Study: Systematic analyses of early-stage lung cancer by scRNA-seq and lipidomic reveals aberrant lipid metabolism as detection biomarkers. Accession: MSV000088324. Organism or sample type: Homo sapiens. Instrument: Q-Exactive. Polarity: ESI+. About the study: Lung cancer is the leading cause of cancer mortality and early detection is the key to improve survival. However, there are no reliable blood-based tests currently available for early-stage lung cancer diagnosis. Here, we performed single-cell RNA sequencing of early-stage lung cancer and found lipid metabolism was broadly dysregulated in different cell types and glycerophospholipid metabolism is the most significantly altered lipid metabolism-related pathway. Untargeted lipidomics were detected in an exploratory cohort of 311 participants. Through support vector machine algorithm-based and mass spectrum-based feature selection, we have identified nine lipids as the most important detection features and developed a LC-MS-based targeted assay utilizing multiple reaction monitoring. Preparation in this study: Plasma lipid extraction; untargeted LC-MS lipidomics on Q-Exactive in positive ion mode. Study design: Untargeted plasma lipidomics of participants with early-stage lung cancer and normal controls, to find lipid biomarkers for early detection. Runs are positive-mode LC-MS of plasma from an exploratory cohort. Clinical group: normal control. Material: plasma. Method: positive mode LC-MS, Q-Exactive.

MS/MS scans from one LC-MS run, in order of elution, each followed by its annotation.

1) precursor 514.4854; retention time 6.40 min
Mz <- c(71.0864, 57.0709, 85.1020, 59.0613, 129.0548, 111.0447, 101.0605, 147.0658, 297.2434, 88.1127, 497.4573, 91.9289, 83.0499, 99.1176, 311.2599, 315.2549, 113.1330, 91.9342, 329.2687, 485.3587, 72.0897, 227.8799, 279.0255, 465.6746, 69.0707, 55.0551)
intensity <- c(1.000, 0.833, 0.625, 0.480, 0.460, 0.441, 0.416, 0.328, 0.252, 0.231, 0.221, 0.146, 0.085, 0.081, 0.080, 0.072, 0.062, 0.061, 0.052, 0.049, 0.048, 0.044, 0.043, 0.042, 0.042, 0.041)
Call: The ion is C31H64NO4+. Likely class: Fatty Acyls.
Fragment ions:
- 55.0551 C4H7+
- 57.0709 C4H9+
- 69.0707 C5H9+
- 71.0864 C5H11+
- 83.0499 C5H7O+
- 85.1020 C6H13+
- 99.1176 C7H15+
- 101.0605 C5H9O2+
- 111.0447 C6H7O2+
- 113.1330 C8H17+
- 129.0548 C6H9O3+
- 147.0658 C6H11O4+
- 315.2549 C18H35O4+
- 329.2687 C19H37O4+
- 497.4573 C31H61O4+

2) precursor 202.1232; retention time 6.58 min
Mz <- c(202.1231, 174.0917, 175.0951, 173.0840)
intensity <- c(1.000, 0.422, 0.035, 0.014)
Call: The ion is C13H16NO+.
Fragment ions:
- 174.0917 C11H12NO+
- 202.1231 precursor

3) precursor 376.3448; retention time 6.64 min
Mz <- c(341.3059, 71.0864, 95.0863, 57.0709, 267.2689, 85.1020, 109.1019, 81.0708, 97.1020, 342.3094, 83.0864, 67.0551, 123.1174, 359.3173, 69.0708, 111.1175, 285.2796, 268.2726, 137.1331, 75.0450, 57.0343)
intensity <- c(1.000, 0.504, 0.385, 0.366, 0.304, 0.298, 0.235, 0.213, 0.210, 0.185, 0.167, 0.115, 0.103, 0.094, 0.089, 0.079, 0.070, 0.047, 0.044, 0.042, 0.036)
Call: C21H42O4, [M+NH4]+: MG 18:0 or an isomer (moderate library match). (monoacylglycerol).
Fragment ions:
- 71.0864 C5H11+
- 75.0450 C3H7O2+
- 81.0708 C6H9+
- 83.0864 C6H11+
- 85.1020 C6H13+
- 95.0863 C7H11+
- 97.1020 C7H13+
- 109.1019 C8H13+
- 111.1175 C8H15+
- 123.1174 C9H15+
- 137.1331 C10H17+
- 267.2689 C18H35O+
- 285.2796 C18H37O2+
- 341.3059 C21H41O3+

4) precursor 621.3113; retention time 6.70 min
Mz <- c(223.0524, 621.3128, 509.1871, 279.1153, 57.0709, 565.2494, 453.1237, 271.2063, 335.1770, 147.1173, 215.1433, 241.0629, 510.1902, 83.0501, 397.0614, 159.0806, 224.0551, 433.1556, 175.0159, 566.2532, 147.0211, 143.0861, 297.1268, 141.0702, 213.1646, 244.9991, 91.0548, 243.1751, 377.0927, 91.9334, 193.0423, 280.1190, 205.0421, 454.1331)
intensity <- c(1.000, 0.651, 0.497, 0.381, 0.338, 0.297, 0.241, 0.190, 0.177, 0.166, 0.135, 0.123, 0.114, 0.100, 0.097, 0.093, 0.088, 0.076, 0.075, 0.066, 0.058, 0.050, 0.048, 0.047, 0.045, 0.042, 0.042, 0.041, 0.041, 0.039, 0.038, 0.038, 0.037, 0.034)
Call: The ion is C33H51O7P2+.
Fragment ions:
- 57.0709 C4H9+
- 83.0501 C5H7O+
- 91.0548 C7H7+
- 141.0702 C11H9+
- 143.0861 C11H11+
- 147.0211 C5H8O3P+
- 147.1173 C11H15+
- 159.0806 C11H11O+
- 175.0159 C6H8O4P+
- 213.1646 C16H21+
- 215.1433 C15H19O+
- 241.0629 C11H14O4P+
- 243.1751 C17H23O+
- 244.9991 C5H11O7P2+
- 271.2063 C19H27O+
- 377.0927 C15H23O7P2+
- 397.0614 C17H19O7P2+
- 433.1556 C19H31O7P2+
- 453.1237 C21H27O7P2+
- 509.1871 C25H35O7P2+
- 565.2494 C29H43O7P2+
- 621.3128 precursor

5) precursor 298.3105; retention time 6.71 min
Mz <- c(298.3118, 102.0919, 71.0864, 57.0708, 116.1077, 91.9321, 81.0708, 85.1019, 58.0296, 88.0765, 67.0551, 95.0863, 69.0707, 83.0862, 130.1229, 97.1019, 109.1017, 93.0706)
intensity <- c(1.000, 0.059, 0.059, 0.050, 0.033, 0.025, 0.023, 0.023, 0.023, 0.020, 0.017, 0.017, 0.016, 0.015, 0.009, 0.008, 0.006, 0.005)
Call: Likely formula C19H39NO ([M+H]+, ion C19H40NO+). Likely class: Fatty Acyls.
Possible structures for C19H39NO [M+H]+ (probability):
- 0.49 N-methyloctadecanamide, CCCCCCCCCCCCCCCCCC(=O)NC
- 0.07 nonadecanamide, CCCCCCCCCCCCCCCCCCC(N)=O
- 0.44 something else
Fragment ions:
- 57.0708 C4H9+
- 58.0296 C2H4NO+
- 67.0551 C5H7+
- 69.0707 C5H9+
- 71.0864 C5H11+
- 81.0708 C6H9+
- 83.0862 C6H11+
- 85.1019 C6H13+
- 88.0765 C4H10NO+
- 93.0706 C7H9+
- 95.0863 C7H11+
- 97.1019 C7H13+
- 102.0919 C5H12NO+
- 109.1017 C8H13+
- 116.1077 C6H14NO+
- 130.1229 C7H16NO+
- 298.3118 precursor

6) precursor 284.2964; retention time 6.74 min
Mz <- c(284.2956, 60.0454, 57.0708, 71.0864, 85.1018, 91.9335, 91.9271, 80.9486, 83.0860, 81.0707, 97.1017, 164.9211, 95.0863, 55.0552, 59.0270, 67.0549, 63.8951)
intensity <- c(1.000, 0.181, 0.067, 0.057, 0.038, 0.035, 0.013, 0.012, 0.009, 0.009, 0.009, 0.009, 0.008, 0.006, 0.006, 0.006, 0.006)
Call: Likely formula C18H37NO ([M+H]+, ion C18H38NO+).
Possible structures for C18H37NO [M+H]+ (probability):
- 0.40 N-hexadecylacetamide, CCCCCCCCCCCCCCCCNC(C)=O
- 0.60 something else
Fragment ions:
- 57.0708 C4H9+
- 60.0454 C2H6NO+
- 71.0864 C5H11+
- 81.0707 C6H9+
- 83.0860 C6H11+
- 85.1018 C6H13+
- 95.0863 C7H11+
- 97.1017 C7H13+
- 284.2956 precursor

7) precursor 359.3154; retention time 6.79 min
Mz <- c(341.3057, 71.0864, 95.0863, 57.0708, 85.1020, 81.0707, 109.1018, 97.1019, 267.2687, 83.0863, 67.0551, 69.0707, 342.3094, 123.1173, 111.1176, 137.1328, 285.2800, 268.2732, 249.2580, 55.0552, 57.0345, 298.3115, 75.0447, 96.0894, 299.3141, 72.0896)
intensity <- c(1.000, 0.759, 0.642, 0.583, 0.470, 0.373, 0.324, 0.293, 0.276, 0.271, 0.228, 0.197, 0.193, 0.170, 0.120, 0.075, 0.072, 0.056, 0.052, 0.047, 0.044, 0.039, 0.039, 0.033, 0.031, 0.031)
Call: [M+H]+ of MG 18:0, C21H42O4; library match, given at the level the spectrum supports.
Fragment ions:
- 55.0552 C4H7+
- 57.0345 C3H5O+
- 57.0708 C4H9+
- 67.0551 C5H7+
- 69.0707 C5H9+
- 71.0864 C5H11+
- 75.0447 C3H7O2+
- 81.0707 C6H9+
- 83.0863 C6H11+
- 85.1020 C6H13+
- 95.0863 C7H11+
- 97.1019 C7H13+
- 109.1018 C8H13+
- 111.1176 C8H15+
- 123.1173 C9H15+
- 137.1328 C10H17+
- 249.2580 C18H33+
- 267.2687 C18H35O+
- 285.2800 C18H37O2+
- 341.3057 C21H41O3+

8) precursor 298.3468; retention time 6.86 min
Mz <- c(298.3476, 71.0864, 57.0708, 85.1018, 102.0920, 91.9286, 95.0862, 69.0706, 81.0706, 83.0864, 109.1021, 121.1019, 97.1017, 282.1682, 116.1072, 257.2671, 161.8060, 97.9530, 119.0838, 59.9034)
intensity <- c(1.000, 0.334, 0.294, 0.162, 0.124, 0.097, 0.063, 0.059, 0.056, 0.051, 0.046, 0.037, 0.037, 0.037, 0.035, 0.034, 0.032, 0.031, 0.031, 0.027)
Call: The ion is C20H44N+.
Fragment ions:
- 57.0708 C4H9+
- 69.0706 C5H9+
- 71.0864 C5H11+
- 83.0864 C6H11+
- 85.1018 C6H13+
- 97.1017 C7H13+
- 298.3476 precursor

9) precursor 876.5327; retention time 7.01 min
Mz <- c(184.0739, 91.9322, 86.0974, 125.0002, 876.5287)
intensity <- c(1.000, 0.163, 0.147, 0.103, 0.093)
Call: Unassigned.

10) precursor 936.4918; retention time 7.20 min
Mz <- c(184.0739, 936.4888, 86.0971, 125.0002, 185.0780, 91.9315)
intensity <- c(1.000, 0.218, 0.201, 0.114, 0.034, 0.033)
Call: Unknown.

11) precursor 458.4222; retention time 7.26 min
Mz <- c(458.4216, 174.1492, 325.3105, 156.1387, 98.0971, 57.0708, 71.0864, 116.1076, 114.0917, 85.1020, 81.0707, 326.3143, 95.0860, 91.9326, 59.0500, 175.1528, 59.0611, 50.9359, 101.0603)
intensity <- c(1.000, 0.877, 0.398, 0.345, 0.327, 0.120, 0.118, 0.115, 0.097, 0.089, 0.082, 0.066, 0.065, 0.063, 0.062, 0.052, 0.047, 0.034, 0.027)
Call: The ion is C27H56NO4+. Likely class: Fatty Acyls.
Fragment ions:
- 57.0708 C4H9+
- 59.0500 C3H7O+
- 71.0864 C5H11+
- 81.0707 C6H9+
- 85.1020 C6H13+
- 95.0860 C7H11+
- 98.0971 C6H12N+
- 114.0917 C6H12NO+
- 116.1076 C6H14NO+
- 156.1387 C9H18NO+
- 174.1492 C9H20NO2+
- 325.3105 C21H41O2+
- 458.4216 precursor

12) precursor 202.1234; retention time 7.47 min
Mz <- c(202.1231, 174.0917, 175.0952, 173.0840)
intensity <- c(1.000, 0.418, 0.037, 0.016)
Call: The ion is C13H16NO+.
Fragment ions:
- 174.0917 C11H12NO+
- 202.1231 precursor

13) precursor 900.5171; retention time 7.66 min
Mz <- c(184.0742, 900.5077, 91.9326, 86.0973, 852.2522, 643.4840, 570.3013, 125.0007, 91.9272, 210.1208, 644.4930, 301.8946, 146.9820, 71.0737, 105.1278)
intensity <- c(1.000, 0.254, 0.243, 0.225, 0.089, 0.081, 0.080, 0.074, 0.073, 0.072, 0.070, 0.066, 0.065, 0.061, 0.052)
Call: Unassigned.

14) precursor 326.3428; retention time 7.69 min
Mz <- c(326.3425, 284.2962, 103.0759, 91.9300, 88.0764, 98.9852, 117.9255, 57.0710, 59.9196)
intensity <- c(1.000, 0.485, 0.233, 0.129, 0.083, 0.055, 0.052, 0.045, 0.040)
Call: The ion is C21H44NO+.
Possible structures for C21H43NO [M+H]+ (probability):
- 0.22 N-propyloctadecanamide, CCCCCCCCCCCCCCCCCC(=O)NCCC
- 0.08 N-propan-2-yloctadecanamide, CCCCCCCCCCCCCCCCCC(=O)NC(C)C
- 0.70 something else
Fragment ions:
- 57.0710 C4H9+
- 88.0764 C4H10NO+
- 284.2962 C18H38NO+
- 326.3425 precursor

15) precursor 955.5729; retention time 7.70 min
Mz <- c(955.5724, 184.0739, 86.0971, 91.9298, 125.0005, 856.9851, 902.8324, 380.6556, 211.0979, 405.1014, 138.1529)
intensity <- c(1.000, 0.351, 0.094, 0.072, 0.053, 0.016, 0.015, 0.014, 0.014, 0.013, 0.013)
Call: Not annotated.

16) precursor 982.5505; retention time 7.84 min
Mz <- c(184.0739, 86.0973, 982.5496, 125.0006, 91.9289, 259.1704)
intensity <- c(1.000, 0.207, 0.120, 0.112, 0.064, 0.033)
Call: Unknown.

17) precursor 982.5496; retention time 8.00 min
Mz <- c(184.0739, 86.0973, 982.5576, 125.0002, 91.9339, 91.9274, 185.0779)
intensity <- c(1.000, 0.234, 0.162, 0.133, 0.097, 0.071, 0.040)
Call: No annotation.

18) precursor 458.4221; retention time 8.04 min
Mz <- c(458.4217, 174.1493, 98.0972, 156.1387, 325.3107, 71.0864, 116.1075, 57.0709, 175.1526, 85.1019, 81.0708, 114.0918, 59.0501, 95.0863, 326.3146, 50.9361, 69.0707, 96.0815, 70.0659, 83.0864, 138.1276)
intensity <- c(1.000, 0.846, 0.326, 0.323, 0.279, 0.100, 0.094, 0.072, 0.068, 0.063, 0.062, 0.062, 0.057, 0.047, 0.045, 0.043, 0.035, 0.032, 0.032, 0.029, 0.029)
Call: The ion is C27H56NO4+. Likely class: Fatty Acyls.
Possible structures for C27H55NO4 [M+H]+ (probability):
- 0.12 CCCCCCCCCCCCCCCCCC(=O)OC(C)CN(CC(C)O)CC(C)O (in silico)
- 0.88 something else
Fragment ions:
- 57.0709 C4H9+
- 59.0501 C3H7O+
- 69.0707 C5H9+
- 71.0864 C5H11+
- 81.0708 C6H9+
- 85.1019 C6H13+
- 95.0863 C7H11+
- 98.0972 C6H12N+
- 114.0918 C6H12NO+
- 116.1075 C6H14NO+
- 156.1387 C9H18NO+
- 174.1493 C9H20NO2+
- 325.3107 C21H41O2+
- 458.4217 precursor
